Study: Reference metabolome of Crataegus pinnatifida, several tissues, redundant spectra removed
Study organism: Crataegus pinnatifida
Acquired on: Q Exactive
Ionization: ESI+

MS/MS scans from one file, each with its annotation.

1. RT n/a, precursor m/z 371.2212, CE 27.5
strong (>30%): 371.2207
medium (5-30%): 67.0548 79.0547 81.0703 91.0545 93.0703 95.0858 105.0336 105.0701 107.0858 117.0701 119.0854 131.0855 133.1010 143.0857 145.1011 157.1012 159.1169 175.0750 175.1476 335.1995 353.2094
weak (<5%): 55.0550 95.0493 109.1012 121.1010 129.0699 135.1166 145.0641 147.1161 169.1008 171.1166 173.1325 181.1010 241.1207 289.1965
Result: Composition C23H31O4+; not identified further. Likely class: Steroids and steroid derivatives.
Peaks: m/z 371.2207 C23H31O4+ precursor; m/z 181.1010 C14H13+ (loss of C9H18O4); m/z 175.1476 C13H19+ (loss of C10H12O4); m/z 175.0750 C11H11O2+ (loss of C12H20O2); m/z 173.1325 C13H17+ (loss of C10H14O4); m/z 171.1166 C13H15+; m/z 169.1008 C13H13+; m/z 159.1169 C12H15+; m/z 157.1012 C12H13+; m/z 147.1161 C11H15+; m/z 145.1011 C11H13+; m/z 145.0641 C10H9O+; m/z 143.0857 C11H11+; m/z 135.1166 C10H15+; m/z 133.1010 C10H13+; m/z 131.0855 C10H11+; m/z 129.0699 C10H9+; m/z 121.1010 C9H13+; m/z 119.0854 C9H11+; m/z 117.0701 C9H9+; m/z 109.1012 C8H13+; m/z 107.0858 C8H11+; m/z 105.0701 C8H9+; m/z 105.0336 C7H5O+; m/z 95.0858 C7H11+; m/z 95.0493 C6H7O+; m/z 93.0703 C7H9+; m/z 91.0545 C7H7+; m/z 81.0703 C6H9+; m/z 79.0547 C6H7+; m/z 67.0548 C5H7+; m/z 55.0550 C4H7+

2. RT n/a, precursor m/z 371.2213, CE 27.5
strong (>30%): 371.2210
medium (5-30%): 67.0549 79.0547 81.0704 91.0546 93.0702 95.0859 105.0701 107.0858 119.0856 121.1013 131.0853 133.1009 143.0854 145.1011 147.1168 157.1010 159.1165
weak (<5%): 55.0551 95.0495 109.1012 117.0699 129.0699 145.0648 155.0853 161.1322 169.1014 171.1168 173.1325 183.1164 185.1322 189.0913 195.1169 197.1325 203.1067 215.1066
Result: Likely formula C23H30O4 ([M+H]+, ion C23H31O4+). Likely class: Steroids and steroid derivatives.
Peaks: m/z 371.2210 C23H31O4+ precursor; m/z 215.1066 C14H15O2+ (loss of C9H16O2); m/z 203.1067 C13H15O2+ (loss of C10H16O2); m/z 197.1325 C15H17+ (loss of C8H14O4); m/z 195.1169 C15H15+ (loss of C8H16O4); m/z 189.0913 C12H13O2+ (loss of C11H18O2); m/z 185.1322 C14H17+ (loss of C9H14O4); m/z 183.1164 C14H15+ (loss of C9H16O4); m/z 173.1325 C13H17+ (loss of C10H14O4); m/z 171.1168 C13H15+; m/z 169.1014 C13H13+; m/z 161.1322 C12H17+; m/z 159.1165 C12H15+; m/z 157.1010 C12H13+; m/z 155.0853 C12H11+; m/z 147.1168 C11H15+; m/z 145.1011 C11H13+; m/z 145.0648 C10H9O+; m/z 143.0854 C11H11+; m/z 133.1009 C10H13+; m/z 131.0853 C10H11+; m/z 129.0699 C10H9+; m/z 121.1013 C9H13+; m/z 119.0856 C9H11+; m/z 117.0699 C9H9+; m/z 109.1012 C8H13+; m/z 107.0858 C8H11+; m/z 105.0701 C8H9+; m/z 95.0859 C7H11+; m/z 95.0495 C6H7O+; m/z 93.0702 C7H9+; m/z 91.0546 C7H7+; m/z 81.0704 C6H9+; m/z 79.0547 C6H7+; m/z 67.0549 C5H7+; m/z 55.0551 C4H7+
Ranked candidates for C23H30O4 [M+H]+: resibufagenin, CC12CCC(O)CC1CCC1C2CCC2C(c3ccc(=O)oc3)CC3OC321 (0.07); CC12CCC3C4CCC(=O)CC4CCC3C1(O)CCC2c1ccc(=O)oc1 (in silico) (0.05); CC12CCC3C4CCC(O)CC4CCC3C13OC3CC2c1ccc(=O)oc1 (in silico) (0.03); none of these (0.85)

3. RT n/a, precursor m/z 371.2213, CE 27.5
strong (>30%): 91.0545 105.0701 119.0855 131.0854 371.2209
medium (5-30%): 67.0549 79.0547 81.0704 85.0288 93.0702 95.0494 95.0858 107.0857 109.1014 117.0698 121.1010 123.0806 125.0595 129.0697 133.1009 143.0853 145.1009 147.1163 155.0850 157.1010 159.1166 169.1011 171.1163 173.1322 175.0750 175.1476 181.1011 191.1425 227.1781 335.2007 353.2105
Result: Composition C23H31O4+; not identified further. Likely class: Steroids and steroid derivatives.
Peaks: m/z 371.2209 C23H31O4+ precursor; m/z 353.2105 C23H29O3+ (loss of H2O); m/z 335.2007 C23H27O2+ (loss of 2 H2O); m/z 191.1425 C13H19O+ (loss of C10H12O3); m/z 181.1011 C14H13+ (loss of C9H18O4); m/z 175.1476 C13H19+ (loss of C10H12O4); m/z 175.0750 C11H11O2+ (loss of C12H20O2); m/z 173.1322 C13H17+ (loss of C10H14O4); m/z 171.1163 C13H15+; m/z 169.1011 C13H13+; m/z 159.1166 C12H15+; m/z 157.1010 C12H13+; m/z 155.0850 C12H11+; m/z 147.1163 C11H15+; m/z 145.1009 C11H13+; m/z 143.0853 C11H11+; m/z 133.1009 C10H13+; m/z 131.0854 C10H11+; m/z 129.0697 C10H9+; m/z 125.0595 C7H9O2+; m/z 123.0806 C8H11O+; m/z 121.1010 C9H13+; m/z 119.0855 C9H11+; m/z 117.0698 C9H9+; m/z 109.1014 C8H13+; m/z 107.0857 C8H11+; m/z 105.0701 C8H9+; m/z 95.0858 C7H11+; m/z 95.0494 C6H7O+; m/z 93.0702 C7H9+; m/z 91.0545 C7H7+; m/z 85.0288 C4H5O2+; m/z 81.0704 C6H9+; m/z 79.0547 C6H7+; m/z 67.0549 C5H7+

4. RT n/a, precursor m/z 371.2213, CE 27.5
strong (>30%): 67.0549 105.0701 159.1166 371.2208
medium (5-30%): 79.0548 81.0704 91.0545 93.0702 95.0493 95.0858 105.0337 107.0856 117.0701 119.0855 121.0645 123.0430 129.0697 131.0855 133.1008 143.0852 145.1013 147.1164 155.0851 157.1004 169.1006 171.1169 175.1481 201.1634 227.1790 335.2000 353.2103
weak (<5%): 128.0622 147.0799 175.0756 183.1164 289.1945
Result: Composition C23H31O4+; not identified further. Likely class: Steroids and steroid derivatives.
Peaks: m/z 371.2208 C23H31O4+ precursor; m/z 353.2103 C23H29O3+ (loss of H2O); m/z 335.2000 C23H27O2+ (loss of 2 H2O); m/z 289.1945 C22H25+ (loss of CH6O4); m/z 227.1790 C17H23+ (loss of C6H8O4); m/z 201.1634 C15H21+ (loss of C8H10O4); m/z 183.1164 C14H15+ (loss of C9H16O4); m/z 175.1481 C13H19+ (loss of C10H12O4); m/z 175.0756 C11H11O2+ (loss of C12H20O2); m/z 171.1169 C13H15+; m/z 169.1006 C13H13+; m/z 159.1166 C12H15+; m/z 157.1004 C12H13+; m/z 155.0851 C12H11+; m/z 147.1164 C11H15+; m/z 147.0799 C10H11O+; m/z 145.1013 C11H13+; m/z 143.0852 C11H11+; m/z 133.1008 C10H13+; m/z 131.0855 C10H11+; m/z 129.0697 C10H9+; m/z 128.0622 C10H8+•; m/z 121.0645 C8H9O+; m/z 119.0855 C9H11+; m/z 117.0701 C9H9+; m/z 107.0856 C8H11+; m/z 105.0701 C8H9+; m/z 105.0337 C7H5O+; m/z 95.0858 C7H11+; m/z 95.0493 C6H7O+; m/z 93.0702 C7H9+; m/z 91.0545 C7H7+; m/z 81.0704 C6H9+; m/z 79.0548 C6H7+; m/z 67.0549 C5H7+

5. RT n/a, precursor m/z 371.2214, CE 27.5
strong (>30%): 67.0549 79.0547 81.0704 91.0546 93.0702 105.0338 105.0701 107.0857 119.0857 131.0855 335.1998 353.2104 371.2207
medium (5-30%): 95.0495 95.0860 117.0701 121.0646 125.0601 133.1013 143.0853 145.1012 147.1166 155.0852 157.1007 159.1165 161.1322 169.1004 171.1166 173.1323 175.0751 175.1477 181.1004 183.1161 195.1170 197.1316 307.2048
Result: Composition C23H31O4+; not identified further. Likely class: Steroids and steroid derivatives.
Peaks: m/z 371.2207 C23H31O4+ precursor; m/z 353.2104 C23H29O3+ (loss of H2O); m/z 335.1998 C23H27O2+ (loss of 2 H2O); m/z 307.2048 C22H27O+ (loss of CH2O2 + H2O); m/z 195.1170 C15H15+ (loss of C8H16O4); m/z 183.1161 C14H15+ (loss of C9H16O4); m/z 181.1004 C14H13+ (loss of C9H18O4); m/z 175.1477 C13H19+ (loss of C10H12O4); m/z 175.0751 C11H11O2+ (loss of C12H20O2); m/z 173.1323 C13H17+ (loss of C10H14O4); m/z 171.1166 C13H15+; m/z 169.1004 C13H13+; m/z 161.1322 C12H17+; m/z 159.1165 C12H15+; m/z 157.1007 C12H13+; m/z 155.0852 C12H11+; m/z 147.1166 C11H15+; m/z 145.1012 C11H13+; m/z 143.0853 C11H11+; m/z 133.1013 C10H13+; m/z 131.0855 C10H11+; m/z 125.0601 C7H9O2+; m/z 121.0646 C8H9O+; m/z 119.0857 C9H11+; m/z 117.0701 C9H9+; m/z 107.0857 C8H11+; m/z 105.0701 C8H9+; m/z 105.0338 C7H5O+; m/z 95.0860 C7H11+; m/z 95.0495 C6H7O+; m/z 93.0702 C7H9+; m/z 91.0546 C7H7+; m/z 81.0704 C6H9+; m/z 79.0547 C6H7+; m/z 67.0549 C5H7+

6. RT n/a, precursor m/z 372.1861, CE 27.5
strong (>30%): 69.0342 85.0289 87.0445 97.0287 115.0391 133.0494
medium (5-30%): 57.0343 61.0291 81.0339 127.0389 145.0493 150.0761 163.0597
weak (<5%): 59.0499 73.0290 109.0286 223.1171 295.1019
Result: Likely formula C14H26O10 ([M+NH4]+, ion C14H30NO10+). Likely class: Organooxygen compounds.
Peaks: m/z 295.1019 C11H19O9+ (loss of C3H11NO); m/z 223.1171 C9H19O6+ (loss of C5H11NO4); m/z 163.0597 C6H11O5+; m/z 150.0761 C5H12NO4+; m/z 145.0493 C6H9O4+; m/z 133.0494 C5H9O4+; m/z 127.0389 C6H7O3+; m/z 115.0391 C5H7O3+; m/z 109.0286 C6H5O2+; m/z 97.0287 C5H5O2+; m/z 87.0445 C4H7O2+; m/z 85.0289 C4H5O2+; m/z 81.0339 C5H5O+; m/z 69.0342 C4H5O+; m/z 61.0291 C2H5O2+; m/z 59.0499 C3H7O+; m/z 57.0343 C3H5O+
Ranked candidates for C14H26O10 [M+NH4]+: CCCOC1OC(COC2OCC(O)C(O)C2O)C(O)C(O)C1O (0.25); CC(C)OC1OC(COC2OCC(O)C(O)C2O)C(O)C(O)C1O (0.04); none of these (0.71)

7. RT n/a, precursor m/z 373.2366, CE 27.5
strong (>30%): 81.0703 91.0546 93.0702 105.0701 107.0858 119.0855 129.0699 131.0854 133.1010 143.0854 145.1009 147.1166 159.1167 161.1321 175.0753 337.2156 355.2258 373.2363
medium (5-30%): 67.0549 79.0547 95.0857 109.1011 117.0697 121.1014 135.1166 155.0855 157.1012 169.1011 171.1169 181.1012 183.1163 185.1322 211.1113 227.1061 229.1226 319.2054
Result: Composition C23H33O4+; not identified further. Likely class: Steroids and steroid derivatives.
Peaks: m/z 373.2363 C23H33O4+ precursor; m/z 355.2258 C23H31O3+ (loss of H2O); m/z 337.2156 C23H29O2+ (loss of 2 H2O); m/z 319.2054 C23H27O+ (loss of 3 H2O); m/z 229.1226 C15H17O2+ (loss of C8H16O2); m/z 227.1061 C15H15O2+ (loss of C8H18O2); m/z 211.1113 C15H15O+ (loss of C8H18O3); m/z 185.1322 C14H17+ (loss of C9H16O4); m/z 183.1163 C14H15+ (loss of C9H18O4); m/z 181.1012 C14H13+ (loss of C9H20O4); m/z 175.0753 C11H11O2+ (loss of C12H22O2); m/z 171.1169 C13H15+; m/z 169.1011 C13H13+; m/z 161.1321 C12H17+; m/z 159.1167 C12H15+; m/z 157.1012 C12H13+; m/z 155.0855 C12H11+; m/z 147.1166 C11H15+; m/z 145.1009 C11H13+; m/z 143.0854 C11H11+; m/z 135.1166 C10H15+; m/z 133.1010 C10H13+; m/z 131.0854 C10H11+; m/z 129.0699 C10H9+; m/z 121.1014 C9H13+; m/z 119.0855 C9H11+; m/z 117.0697 C9H9+; m/z 109.1011 C8H13+; m/z 107.0858 C8H11+; m/z 105.0701 C8H9+; m/z 95.0857 C7H11+; m/z 93.0702 C7H9+; m/z 91.0546 C7H7+; m/z 81.0703 C6H9+; m/z 79.0547 C6H7+; m/z 67.0549 C5H7+

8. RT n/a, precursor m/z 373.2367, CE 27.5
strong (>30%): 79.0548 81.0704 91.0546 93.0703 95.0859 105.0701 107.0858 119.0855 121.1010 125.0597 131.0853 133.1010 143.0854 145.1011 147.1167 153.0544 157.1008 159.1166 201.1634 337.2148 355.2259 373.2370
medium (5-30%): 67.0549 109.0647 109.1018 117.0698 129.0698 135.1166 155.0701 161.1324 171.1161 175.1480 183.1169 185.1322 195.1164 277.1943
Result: Composition C23H33O4+; not identified further. Likely class: Steroids and steroid derivatives.
Peaks: m/z 373.2370 C23H33O4+ precursor; m/z 355.2259 C23H31O3+ (loss of H2O); m/z 201.1634 C15H21+ (loss of C8H12O4); m/z 195.1164 C15H15+ (loss of C8H18O4); m/z 185.1322 C14H17+ (loss of C9H16O4); m/z 183.1169 C14H15+ (loss of C9H18O4); m/z 175.1480 C13H19+ (loss of C10H14O4); m/z 171.1161 C13H15+; m/z 161.1324 C12H17+; m/z 159.1166 C12H15+; m/z 157.1008 C12H13+; m/z 155.0701 C8H11O3+; m/z 153.0544 C8H9O3+; m/z 147.1167 C11H15+; m/z 145.1011 C11H13+; m/z 143.0854 C11H11+; m/z 135.1166 C10H15+; m/z 133.1010 C10H13+; m/z 131.0853 C10H11+; m/z 129.0698 C10H9+; m/z 125.0597 C7H9O2+; m/z 121.1010 C9H13+; m/z 119.0855 C9H11+; m/z 117.0698 C9H9+; m/z 109.1018 C8H13+; m/z 109.0647 C7H9O+; m/z 107.0858 C8H11+; m/z 105.0701 C8H9+; m/z 95.0859 C7H11+; m/z 93.0703 C7H9+; m/z 91.0546 C7H7+; m/z 81.0704 C6H9+; m/z 79.0548 C6H7+; m/z 67.0549 C5H7+

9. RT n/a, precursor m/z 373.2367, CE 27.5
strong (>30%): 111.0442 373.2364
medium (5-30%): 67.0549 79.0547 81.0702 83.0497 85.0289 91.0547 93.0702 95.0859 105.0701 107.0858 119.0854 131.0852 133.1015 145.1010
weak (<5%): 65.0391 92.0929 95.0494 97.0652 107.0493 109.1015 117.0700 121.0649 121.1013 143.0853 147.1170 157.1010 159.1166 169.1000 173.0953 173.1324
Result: Likely formula C23H32O4 ([M+H]+, ion C23H33O4+).
Peaks: m/z 373.2364 C23H33O4+ precursor; m/z 173.0953 C12H13O+; m/z 159.1166 C12H15+; m/z 157.1010 C12H13+; m/z 147.1170 C11H15+; m/z 145.1010 C11H13+; m/z 143.0853 C11H11+; m/z 133.1015 C10H13+; m/z 131.0852 C10H11+; m/z 121.1013 C9H13+; m/z 121.0649 C8H9O+; m/z 119.0854 C9H11+; m/z 117.0700 C9H9+; m/z 111.0442 C6H7O2+; m/z 109.1015 C8H13+; m/z 107.0858 C8H11+; m/z 105.0701 C8H9+; m/z 95.0859 C7H11+; m/z 95.0494 C6H7O+; m/z 93.0702 C7H9+; m/z 91.0547 C7H7+; m/z 85.0289 C4H5O2+; m/z 83.0497 C5H7O+; m/z 81.0702 C6H9+; m/z 79.0547 C6H7+; m/z 67.0549 C5H7+

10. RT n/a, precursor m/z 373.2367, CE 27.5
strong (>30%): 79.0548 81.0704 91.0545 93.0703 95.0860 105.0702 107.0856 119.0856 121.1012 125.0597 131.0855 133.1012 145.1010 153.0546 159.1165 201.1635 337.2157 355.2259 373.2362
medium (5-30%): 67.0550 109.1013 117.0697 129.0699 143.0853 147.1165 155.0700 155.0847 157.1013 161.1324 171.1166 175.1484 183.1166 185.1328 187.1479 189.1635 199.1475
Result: Composition C23H33O4+; not identified further. Likely class: Steroids and steroid derivatives.
Peaks: m/z 373.2362 C23H33O4+ precursor; m/z 355.2259 C23H31O3+ (loss of H2O); m/z 337.2157 C23H29O2+ (loss of 2 H2O); m/z 201.1635 C15H21+ (loss of C8H12O4); m/z 199.1475 C15H19+ (loss of C8H14O4); m/z 189.1635 C14H21+ (loss of C9H12O4); m/z 187.1479 C14H19+ (loss of C9H14O4); m/z 185.1328 C14H17+ (loss of C9H16O4); m/z 183.1166 C14H15+ (loss of C9H18O4); m/z 175.1484 C13H19+ (loss of C10H14O4); m/z 171.1166 C13H15+; m/z 161.1324 C12H17+; m/z 159.1165 C12H15+; m/z 157.1013 C12H13+; m/z 155.0847 C12H11+; m/z 155.0700 C8H11O3+; m/z 153.0546 C8H9O3+; m/z 147.1165 C11H15+; m/z 145.1010 C11H13+; m/z 143.0853 C11H11+; m/z 133.1012 C10H13+; m/z 131.0855 C10H11+; m/z 129.0699 C10H9+; m/z 125.0597 C7H9O2+; m/z 121.1012 C9H13+; m/z 119.0856 C9H11+; m/z 117.0697 C9H9+; m/z 109.1013 C8H13+; m/z 107.0856 C8H11+; m/z 105.0702 C8H9+; m/z 95.0860 C7H11+; m/z 93.0703 C7H9+; m/z 91.0545 C7H7+; m/z 81.0704 C6H9+; m/z 79.0548 C6H7+; m/z 67.0550 C5H7+

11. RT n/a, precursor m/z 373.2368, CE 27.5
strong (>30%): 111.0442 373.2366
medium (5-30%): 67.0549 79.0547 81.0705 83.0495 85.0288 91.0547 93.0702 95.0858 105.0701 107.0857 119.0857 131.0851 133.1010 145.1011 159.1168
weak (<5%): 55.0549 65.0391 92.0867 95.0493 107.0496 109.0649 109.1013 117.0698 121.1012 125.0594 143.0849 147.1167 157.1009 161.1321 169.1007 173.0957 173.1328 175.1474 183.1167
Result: Likely formula C23H32O4 ([M+H]+, ion C23H33O4+).
Peaks: m/z 373.2366 C23H33O4+ precursor; m/z 183.1167 C14H15+ (loss of C9H18O4); m/z 173.1328 C13H17+; m/z 173.0957 C12H13O+; m/z 169.1007 C13H13+; m/z 159.1168 C12H15+; m/z 157.1009 C12H13+; m/z 147.1167 C11H15+; m/z 145.1011 C11H13+; m/z 143.0849 C11H11+; m/z 133.1010 C10H13+; m/z 131.0851 C10H11+; m/z 125.0594 C7H9O2+; m/z 121.1012 C9H13+; m/z 119.0857 C9H11+; m/z 117.0698 C9H9+; m/z 111.0442 C6H7O2+; m/z 109.1013 C8H13+; m/z 109.0649 C7H9O+; m/z 107.0857 C8H11+; m/z 105.0701 C8H9+; m/z 95.0858 C7H11+; m/z 93.0702 C7H9+; m/z 91.0547 C7H7+; m/z 85.0288 C4H5O2+; m/z 83.0495 C5H7O+; m/z 81.0705 C6H9+; m/z 79.0547 C6H7+; m/z 67.0549 C5H7+; m/z 65.0391 C5H5+; m/z 55.0549 C4H7+

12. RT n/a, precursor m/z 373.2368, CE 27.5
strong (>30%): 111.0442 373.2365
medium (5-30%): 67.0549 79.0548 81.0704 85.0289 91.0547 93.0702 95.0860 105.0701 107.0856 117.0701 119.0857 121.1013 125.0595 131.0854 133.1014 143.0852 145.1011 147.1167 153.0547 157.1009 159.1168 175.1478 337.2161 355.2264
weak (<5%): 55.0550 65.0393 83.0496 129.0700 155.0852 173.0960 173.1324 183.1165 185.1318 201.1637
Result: Composition C23H33O4+; not identified further.
Peaks: m/z 373.2365 C23H33O4+ precursor; m/z 355.2264 C23H31O3+ (loss of H2O); m/z 337.2161 C23H29O2+ (loss of 2 H2O); m/z 201.1637 C15H21+ (loss of C8H12O4); m/z 185.1318 C14H17+ (loss of C9H16O4); m/z 183.1165 C14H15+ (loss of C9H18O4); m/z 175.1478 C13H19+ (loss of C10H14O4); m/z 173.1324 C13H17+; m/z 173.0960 C12H13O+; m/z 159.1168 C12H15+; m/z 157.1009 C12H13+; m/z 155.0852 C12H11+; m/z 153.0547 C8H9O3+; m/z 147.1167 C11H15+; m/z 145.1011 C11H13+; m/z 143.0852 C11H11+; m/z 133.1014 C10H13+; m/z 131.0854 C10H11+; m/z 129.0700 C10H9+; m/z 125.0595 C7H9O2+; m/z 121.1013 C9H13+; m/z 119.0857 C9H11+; m/z 117.0701 C9H9+; m/z 111.0442 C6H7O2+; m/z 107.0856 C8H11+; m/z 105.0701 C8H9+; m/z 95.0860 C7H11+; m/z 93.0702 C7H9+; m/z 91.0547 C7H7+; m/z 85.0289 C4H5O2+; m/z 83.0496 C5H7O+; m/z 81.0704 C6H9+; m/z 79.0548 C6H7+; m/z 67.0549 C5H7+; m/z 65.0393 C5H5+; m/z 55.0550 C4H7+

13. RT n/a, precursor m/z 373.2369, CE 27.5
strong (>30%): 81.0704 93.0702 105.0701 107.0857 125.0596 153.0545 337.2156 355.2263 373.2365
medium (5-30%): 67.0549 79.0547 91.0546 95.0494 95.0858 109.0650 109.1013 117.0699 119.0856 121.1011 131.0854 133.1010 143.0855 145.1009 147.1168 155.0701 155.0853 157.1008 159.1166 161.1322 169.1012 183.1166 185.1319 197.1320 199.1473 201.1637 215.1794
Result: Composition C23H33O4+; not identified further.
Peaks: m/z 373.2365 C23H33O4+ precursor; m/z 355.2263 C23H31O3+ (loss of H2O); m/z 337.2156 C23H29O2+ (loss of 2 H2O); m/z 215.1794 C16H23+ (loss of C7H10O4); m/z 201.1637 C15H21+ (loss of C8H12O4); m/z 199.1473 C15H19+ (loss of C8H14O4); m/z 197.1320 C15H17+ (loss of C8H16O4); m/z 185.1319 C14H17+ (loss of C9H16O4); m/z 183.1166 C14H15+ (loss of C9H18O4); m/z 169.1012 C13H13+; m/z 161.1322 C12H17+; m/z 159.1166 C12H15+; m/z 157.1008 C12H13+; m/z 155.0853 C12H11+; m/z 155.0701 C8H11O3+; m/z 153.0545 C8H9O3+; m/z 147.1168 C11H15+; m/z 145.1009 C11H13+; m/z 143.0855 C11H11+; m/z 133.1010 C10H13+; m/z 131.0854 C10H11+; m/z 125.0596 C7H9O2+; m/z 121.1011 C9H13+; m/z 119.0856 C9H11+; m/z 117.0699 C9H9+; m/z 109.1013 C8H13+; m/z 109.0650 C7H9O+; m/z 107.0857 C8H11+; m/z 105.0701 C8H9+; m/z 95.0858 C7H11+; m/z 95.0494 C6H7O+; m/z 93.0702 C7H9+; m/z 91.0546 C7H7+; m/z 81.0704 C6H9+; m/z 79.0547 C6H7+; m/z 67.0549 C5H7+

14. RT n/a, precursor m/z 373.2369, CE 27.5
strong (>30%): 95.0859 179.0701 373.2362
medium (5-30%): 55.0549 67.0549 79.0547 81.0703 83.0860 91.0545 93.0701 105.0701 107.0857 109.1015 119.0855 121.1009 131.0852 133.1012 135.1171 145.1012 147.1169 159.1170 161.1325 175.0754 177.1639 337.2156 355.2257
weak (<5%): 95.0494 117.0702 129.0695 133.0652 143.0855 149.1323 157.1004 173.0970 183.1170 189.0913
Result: Composition C23H33O4+; not identified further. Likely class: Steroids and steroid derivatives.
Peaks: m/z 373.2362 C23H33O4+ precursor; m/z 337.2156 C23H29O2+ (loss of 2 H2O); m/z 189.0913 C12H13O2+ (loss of C11H20O2); m/z 183.1170 C14H15+ (loss of C9H18O4); m/z 179.0701 C10H11O3+ (loss of C13H22O); m/z 177.1639 C13H21+ (loss of C10H12O4); m/z 175.0754 C11H11O2+ (loss of C12H22O2); m/z 173.0970 C12H13O+; m/z 161.1325 C12H17+; m/z 159.1170 C12H15+; m/z 157.1004 C12H13+; m/z 149.1323 C11H17+; m/z 147.1169 C11H15+; m/z 145.1012 C11H13+; m/z 143.0855 C11H11+; m/z 135.1171 C10H15+; m/z 133.1012 C10H13+; m/z 133.0652 C9H9O+; m/z 131.0852 C10H11+; m/z 129.0695 C10H9+; m/z 121.1009 C9H13+; m/z 119.0855 C9H11+; m/z 117.0702 C9H9+; m/z 109.1015 C8H13+; m/z 107.0857 C8H11+; m/z 105.0701 C8H9+; m/z 95.0859 C7H11+; m/z 95.0494 C6H7O+; m/z 93.0701 C7H9+; m/z 91.0545 C7H7+; m/z 83.0860 C6H11+; m/z 81.0703 C6H9+; m/z 79.0547 C6H7+; m/z 67.0549 C5H7+; m/z 55.0549 C4H7+

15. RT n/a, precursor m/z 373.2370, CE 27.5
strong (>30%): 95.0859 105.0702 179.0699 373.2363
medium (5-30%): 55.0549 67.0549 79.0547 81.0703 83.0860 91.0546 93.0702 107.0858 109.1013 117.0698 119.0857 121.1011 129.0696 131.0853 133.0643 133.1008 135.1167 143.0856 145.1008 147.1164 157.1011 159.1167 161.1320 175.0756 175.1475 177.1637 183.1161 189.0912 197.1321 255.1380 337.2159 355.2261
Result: Composition C23H33O4+; not identified further.
Peaks: m/z 373.2363 C23H33O4+ precursor; m/z 355.2261 C23H31O3+ (loss of H2O); m/z 337.2159 C23H29O2+ (loss of 2 H2O); m/z 255.1380 C17H19O2+ (loss of C6H14O2); m/z 197.1321 C15H17+ (loss of C8H16O4); m/z 189.0912 C12H13O2+ (loss of C11H20O2); m/z 183.1161 C14H15+ (loss of C9H18O4); m/z 179.0699 C10H11O3+ (loss of C13H22O); m/z 177.1637 C13H21+ (loss of C10H12O4); m/z 175.1475 C13H19+ (loss of C10H14O4); m/z 175.0756 C11H11O2+ (loss of C12H22O2); m/z 161.1320 C12H17+; m/z 159.1167 C12H15+; m/z 157.1011 C12H13+; m/z 147.1164 C11H15+; m/z 145.1008 C11H13+; m/z 143.0856 C11H11+; m/z 135.1167 C10H15+; m/z 133.1008 C10H13+; m/z 133.0643 C9H9O+; m/z 131.0853 C10H11+; m/z 129.0696 C10H9+; m/z 121.1011 C9H13+; m/z 119.0857 C9H11+; m/z 117.0698 C9H9+; m/z 109.1013 C8H13+; m/z 107.0858 C8H11+; m/z 105.0702 C8H9+; m/z 95.0859 C7H11+; m/z 93.0702 C7H9+; m/z 91.0546 C7H7+; m/z 83.0860 C6H11+; m/z 81.0703 C6H9+; m/z 79.0547 C6H7+; m/z 67.0549 C5H7+; m/z 55.0549 C4H7+

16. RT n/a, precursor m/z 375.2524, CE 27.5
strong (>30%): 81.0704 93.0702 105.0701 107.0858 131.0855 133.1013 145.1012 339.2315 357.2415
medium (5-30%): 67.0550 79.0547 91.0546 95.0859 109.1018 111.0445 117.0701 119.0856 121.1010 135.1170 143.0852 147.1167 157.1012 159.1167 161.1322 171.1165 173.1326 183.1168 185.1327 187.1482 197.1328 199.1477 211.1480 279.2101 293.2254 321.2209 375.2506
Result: Digitoxigenin, C23H34O4, [M+H]+, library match (level 2). SMILES CC12CCC(O)CC1CCC1C2CCC2(C)C(C3=CC(=O)OC3)CCC12O.
Peaks: m/z 375.2506 C23H35O4+ precursor; m/z 357.2415 C23H33O3+ (loss of H2O); m/z 339.2315 C23H31O2+ (loss of 2 H2O); m/z 321.2209 C23H29O+ (loss of 3 H2O); m/z 279.2101 C21H27+ (loss of C2H8O4); m/z 199.1477 C15H19+ (loss of C8H16O4); m/z 197.1328 C15H17+ (loss of C8H18O4); m/z 187.1482 C14H19+ (loss of C9H16O4); m/z 185.1327 C14H17+ (loss of C9H18O4); m/z 183.1168 C14H15+ (loss of C9H20O4); m/z 173.1326 C13H17+; m/z 171.1165 C13H15+; m/z 161.1322 C12H17+; m/z 159.1167 C12H15+; m/z 157.1012 C12H13+; m/z 147.1167 C11H15+; m/z 145.1012 C11H13+; m/z 143.0852 C11H11+; m/z 135.1170 C10H15+; m/z 133.1013 C10H13+; m/z 131.0855 C10H11+; m/z 121.1010 C9H13+; m/z 119.0856 C9H11+; m/z 117.0701 C9H9+; m/z 109.1018 C8H13+; m/z 107.0858 C8H11+; m/z 105.0701 C8H9+; m/z 95.0859 C7H11+; m/z 93.0702 C7H9+; m/z 91.0546 C7H7+; m/z 81.0704 C6H9+; m/z 79.0547 C6H7+

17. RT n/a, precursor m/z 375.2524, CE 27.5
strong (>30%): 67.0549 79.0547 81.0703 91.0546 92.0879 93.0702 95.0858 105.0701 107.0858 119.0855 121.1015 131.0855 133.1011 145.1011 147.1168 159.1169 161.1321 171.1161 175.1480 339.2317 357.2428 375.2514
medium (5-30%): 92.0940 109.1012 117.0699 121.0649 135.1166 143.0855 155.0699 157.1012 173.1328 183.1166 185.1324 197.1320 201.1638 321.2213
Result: Level 3: C23H34O4 | [M+H]+ | Digitoxigenin or isomer | CC12CCC(O)CC1CCC1C2CCC2(C)C(C3=CC(=O)OC3)CCC12O.
Peaks: m/z 375.2514 C23H35O4+ precursor; m/z 357.2428 C23H33O3+ (loss of H2O); m/z 339.2317 C23H31O2+ (loss of 2 H2O); m/z 321.2213 C23H29O+ (loss of 3 H2O); m/z 201.1638 C15H21+ (loss of C8H14O4); m/z 185.1324 C14H17+ (loss of C9H18O4); m/z 183.1166 C14H15+ (loss of C9H20O4); m/z 173.1328 C13H17+; m/z 171.1161 C13H15+; m/z 161.1321 C12H17+; m/z 159.1169 C12H15+; m/z 157.1012 C12H13+; m/z 147.1168 C11H15+; m/z 145.1011 C11H13+; m/z 143.0855 C11H11+; m/z 135.1166 C10H15+; m/z 133.1011 C10H13+; m/z 131.0855 C10H11+; m/z 121.1015 C9H13+; m/z 119.0855 C9H11+; m/z 117.0699 C9H9+; m/z 109.1012 C8H13+; m/z 107.0858 C8H11+; m/z 105.0701 C8H9+; m/z 95.0858 C7H11+; m/z 93.0702 C7H9+; m/z 91.0546 C7H7+; m/z 81.0703 C6H9+; m/z 79.0547 C6H7+; m/z 67.0549 C5H7+

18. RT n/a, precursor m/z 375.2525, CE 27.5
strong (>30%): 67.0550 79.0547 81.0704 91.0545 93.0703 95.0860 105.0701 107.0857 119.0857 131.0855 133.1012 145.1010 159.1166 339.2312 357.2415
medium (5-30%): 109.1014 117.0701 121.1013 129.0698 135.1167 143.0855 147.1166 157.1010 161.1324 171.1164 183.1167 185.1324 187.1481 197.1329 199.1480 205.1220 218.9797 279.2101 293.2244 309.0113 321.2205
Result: Neutral formula C23H34O4 ([M+H]+); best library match Digitoxigenin, SMILES CC12CCC(O)CC1CCC1C2CCC2(C)C(C3=CC(=O)OC3)CCC12O. Belongs to Lipids and lipid-like molecules / Steroids and steroid derivatives.
Peaks: m/z 357.2415 C23H33O3+ (loss of H2O); m/z 339.2312 C23H31O2+ (loss of 2 H2O); m/z 321.2205 C23H29O+ (loss of 3 H2O); m/z 279.2101 C21H27+ (loss of C2H8O4); m/z 205.1220 C13H17O2+ (loss of C10H18O2); m/z 199.1480 C15H19+ (loss of C8H16O4); m/z 197.1329 C15H17+ (loss of C8H18O4); m/z 187.1481 C14H19+ (loss of C9H16O4); m/z 185.1324 C14H17+ (loss of C9H18O4); m/z 183.1167 C14H15+ (loss of C9H20O4); m/z 171.1164 C13H15+; m/z 161.1324 C12H17+; m/z 159.1166 C12H15+; m/z 157.1010 C12H13+; m/z 147.1166 C11H15+; m/z 145.1010 C11H13+; m/z 143.0855 C11H11+; m/z 135.1167 C10H15+; m/z 133.1012 C10H13+; m/z 131.0855 C10H11+; m/z 129.0698 C10H9+; m/z 121.1013 C9H13+; m/z 119.0857 C9H11+; m/z 117.0701 C9H9+; m/z 109.1014 C8H13+; m/z 107.0857 C8H11+; m/z 105.0701 C8H9+; m/z 95.0860 C7H11+; m/z 93.0703 C7H9+; m/z 91.0545 C7H7+; m/z 81.0704 C6H9+; m/z 79.0547 C6H7+
